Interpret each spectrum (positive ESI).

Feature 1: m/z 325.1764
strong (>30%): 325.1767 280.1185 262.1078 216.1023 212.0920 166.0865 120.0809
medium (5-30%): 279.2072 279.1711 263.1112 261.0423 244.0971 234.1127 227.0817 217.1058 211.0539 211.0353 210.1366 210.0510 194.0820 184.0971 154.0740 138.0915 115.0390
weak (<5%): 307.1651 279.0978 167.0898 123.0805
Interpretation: Ion formula C16H25N2O5+; adduct and structure open. Retention 197 s.
Fragment ions: m/z 115.0390 C5H7O3+; m/z 120.0809 C8H10N+; m/z 123.0805 C8H11O+; m/z 138.0915 C8H12NO+; m/z 154.0740 C7H10N2O2+•; m/z 166.0865 C9H12NO2+; m/z 184.0971 C9H14NO3+; m/z 194.0820 C10H12NO3+; m/z 210.1366 C11H18N2O2+•; m/z 211.0353 C8H7N2O5+; m/z 212.0920 C10H14NO4+; m/z 216.1023 C13H14NO2+; m/z 227.0817 C13H11N2O2+; m/z 234.1127 C13H16NO3+; m/z 244.0971 C14H14NO3+; m/z 262.1078 C14H16NO4+; m/z 279.1711 C15H23N2O3+; m/z 280.1185 C14H18NO5+; m/z 307.1651 C16H23N2O4+; m/z 325.1767 C16H25N2O5+ (precursor)

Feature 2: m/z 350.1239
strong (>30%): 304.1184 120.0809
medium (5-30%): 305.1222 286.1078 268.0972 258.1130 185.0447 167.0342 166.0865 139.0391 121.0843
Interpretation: Likely formula C17H19NO7 ([M+H]+, ion C17H20NO7+). Class: Carboxylic acids and derivatives. Retention 198 s.
Fragment ions: m/z 120.0809 C8H10N+; m/z 139.0391 C7H7O3+; m/z 166.0865 C9H12NO2+; m/z 167.0342 C8H7O4+; m/z 185.0447 C8H9O5+; m/z 258.1130 C15H16NO3+; m/z 268.0972 C16H14NO3+; m/z 286.1078 C16H16NO4+; m/z 304.1184 C16H18NO5+

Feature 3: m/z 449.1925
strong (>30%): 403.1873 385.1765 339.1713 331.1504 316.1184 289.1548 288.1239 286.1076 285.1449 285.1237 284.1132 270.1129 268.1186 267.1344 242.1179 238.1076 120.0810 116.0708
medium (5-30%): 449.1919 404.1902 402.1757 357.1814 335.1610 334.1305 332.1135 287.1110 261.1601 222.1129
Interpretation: Likely formula C22H28N2O8 ([M+H]+, ion C22H29N2O8+). Class: Carboxylic acids and derivatives. Retention 198 s.
Fragment ions: m/z 116.0708 C5H10NO2+; m/z 120.0810 C8H10N+; m/z 222.1129 C12H16NO3+; m/z 238.1076 C12H16NO4+; m/z 242.1179 C15H16NO2+; m/z 261.1601 C15H21N2O2+; m/z 267.1344 C13H19N2O4+; m/z 268.1186 C13H18NO5+; m/z 270.1129 C16H16NO3+; m/z 284.1132 C13H18NO6+; m/z 285.1237 C16H17N2O3+; m/z 285.1449 C13H21N2O5+; m/z 286.1076 C16H16NO4+; m/z 288.1239 C16H18NO4+; m/z 289.1548 C16H21N2O3+; m/z 316.1184 C17H18NO5+; m/z 331.1504 C14H23N2O7+; m/z 332.1135 C17H18NO6+; m/z 334.1305 C20H18N2O3+•; m/z 335.1610 C17H23N2O5+; m/z 339.1713 C20H23N2O3+; m/z 357.1814 C20H25N2O4+; m/z 385.1765 C21H25N2O5+; m/z 403.1873 C21H27N2O6+; m/z 449.1919 C22H29N2O8+ (precursor)

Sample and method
Organism: Streptomyces sp. OK210
MS platform: Q Exactive
Extract: methanol-water (1:1)
Method: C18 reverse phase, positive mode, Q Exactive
Medium: R2A
Material: culture supernatant
Strain: Streptomyces sp. OK210
Study: Populus trees 153 microbial isolates
Tags: Populus tree, Plant-microbiome
MassIVE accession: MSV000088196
